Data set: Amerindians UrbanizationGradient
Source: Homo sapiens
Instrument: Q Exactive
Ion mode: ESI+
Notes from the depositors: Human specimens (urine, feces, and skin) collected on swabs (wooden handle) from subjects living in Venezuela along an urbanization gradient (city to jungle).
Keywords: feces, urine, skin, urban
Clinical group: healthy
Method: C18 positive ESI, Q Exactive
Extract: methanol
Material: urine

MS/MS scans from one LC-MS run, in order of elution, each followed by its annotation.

{"spectrum": "F1", "rtS": 218, "chargeState": "1+", "parentMz": 253.1400, "peaks": [[253.141, 608, "precursor"], [235.168, 236], [235.132, 283, "C12H20NaO3+ (loss of H2O)"], [217.158, 116], [217.123, 278], [207.134, 105], [197.081, 153], [193.122, 890, "C12H17O2+ (loss of H5NaO2)"], [189.164, 111], [189.128, 192], [179.070, 151], [175.112, 125, "C12H15O+ (loss of H7NaO3)"], [173.133, 170], [171.117, 151], [159.117, 104, "C12H15+ (loss of H7NaO4)"], [157.102, 147, "C12H13+ (loss of H9NaO4)"], [151.076, 446, "C9H11O2+"], [149.133, 166, "C11H17+"], [147.117, 146, "C11H15+"], [135.081, 99, "C9H11O+"], [133.101, 210, "C10H13+"], [133.065, 104, "C9H9O+"], [123.080, 102, "C8H11O+"], [121.101, 118, "C9H13+"], [119.086, 135, "C9H11+"], [109.101, 134, "C8H13+"], [109.065, 143, "C7H9O+"], [107.086, 158, "C8H11+"], [105.070, 131, "C8H9+"], [95.086, 165, "C7H11+"], [94.065, 171], [93.070, 153, "C7H9+"], [85.029, 1000, "C4H5O2+"], [81.070, 233, "C6H9+"], [69.070, 172, "C5H9+"], [67.055, 109, "C5H7+"]]}
Annotation: Ion formula probably C12H22NaO4+. Another ion of the same compound would help confirm this. (p = 0.77)

{"spectrum": "F2", "rtS": 218, "chargeState": "1+", "parentMz": 624.3383, "peaks": [[449.309, 123], [448.306, 853, "C26H42NO5+"], [431.299, 55], [430.296, 334, "C26H40NO4+"], [412.285, 100, "C26H38NO3+"], [373.274, 198, "C24H37O3+"], [356.267, 76], [355.264, 615, "C24H35O2+"], [338.256, 49], [337.253, 333, "C24H33O+"], [319.242, 126, "C24H31+"], [310.260, 116], [309.257, 1000, "C23H33+"], [255.174, 55, "C18H23O+"], [245.154, 96, "C16H21O2+"], [227.179, 58, "C17H23+"], [227.144, 83, "C16H19O+"], [215.180, 110, "C16H23+"], [213.164, 74, "C16H21+"], [209.133, 51, "C16H17+"], [201.164, 86, "C15H21+"], [199.148, 93, "C15H19+"], [163.148, 47, "C12H19+"], [161.133, 57, "C12H17+"], [159.117, 59, "C12H15+"], [149.133, 158, "C11H17+"], [147.117, 79, "C11H15+"], [145.101, 359, "C11H13+"], [141.018, 92, "C6H5O4+"], [121.101, 46, "C9H13+"], [119.086, 52, "C9H11+"], [109.101, 66, "C8H13+"], [107.086, 59, "C8H11+"], [95.086, 52, "C7H11+"], [81.070, 64, "C6H9+"], [76.040, 64, "C2H6NO2+"]]}
Annotation: Likely formula C32H49NO11 ([M+H]+, ion C32H50NO11+). Likely class: Steroids and steroid derivatives. (p = 0.94)

{"spectrum": "F3", "rtS": 220, "chargeState": "1+", "parentMz": 323.1950, "peaks": [[305.175, 46], [287.164, 68], [194.154, 48, "C12H20NO+"], [177.128, 682, "C12H17O+"], [167.071, 49], [159.117, 473, "C12H15+"], [151.076, 34], [149.133, 265, "C11H17+"], [149.096, 37], [147.077, 576, "C5H11N2O3+"], [135.117, 155, "C10H15+"], [135.081, 70, "C9H11O+"], [133.101, 156, "C10H13+"], [131.086, 106, "C10H11+"], [130.050, 1000, "C5H8NO3+"], [129.066, 340, "C5H9N2O2+"], [121.101, 127, "C9H13+"], [121.065, 54, "C8H9O+"], [119.086, 108, "C9H11+"], [117.070, 73, "C9H9+"], [107.086, 176, "C8H11+"], [105.070, 104, "C8H9+"], [101.071, 154, "C4H9N2O+"], [97.065, 99, "C6H9O+"], [95.086, 66, "C7H11+"], [95.049, 69], [93.070, 507, "C7H9+"], [91.054, 72, "C7H7+"], [85.065, 39], [85.029, 46, "C4H5O2+"], [84.045, 302, "C4H6NO+"], [83.061, 119, "C4H7N2+"], [81.070, 339, "C6H9+"], [79.055, 169, "C6H7+"], [69.070, 49, "C5H9+"], [67.055, 58]]}
Annotation: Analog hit: FA 11:2 amide of glutamine | [M+H]+ | delta +12.0000 | +C. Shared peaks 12, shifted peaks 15. Likely C17H26N2O4, observed as [M+H]+. The scaffold is a hypothesis.

{"spectrum": "F4", "rtS": 224, "chargeState": "1+", "parentMz": 566.2200, "peaks": [[337.144, 25], [215.034, 109, "C12H7O4+"], [204.038, 54], [203.034, 1000, "C11H7O4+"], [154.131, 33], [153.128, 694, "C10H17O+"], [135.117, 254, "C10H15+"], [109.101, 20], [107.086, 90, "C8H11+"], [93.070, 98, "C7H9+"], [81.070, 64, "C6H9+"], [71.049, 54, "C4H7O+"], [69.070, 21]]}
Annotation: Likely formula C27H32O12 ([M+NH4]+, ion C27H36NO12+). Likely class: Fatty Acyls. (p = 1.00)

{"spectrum": "F5", "rtS": 224, "chargeState": "1+", "parentMz": 549.1964, "peaks": [[215.034, 110, "C12H7O4+"], [204.038, 51], [203.034, 1000, "C11H7O4+"], [154.131, 22], [153.128, 565, "C10H17O+"], [135.117, 241, "C10H15+"], [109.101, 28], [107.086, 89, "C8H11+"], [95.086, 28], [93.070, 103, "C7H9+"], [81.070, 76, "C6H9+"], [71.050, 64, "C4H7O+"], [69.070, 28]]}
Annotation: Composition C27H33O12+; not identified further. Likely class: Fatty Acyls. (p = 1.00)
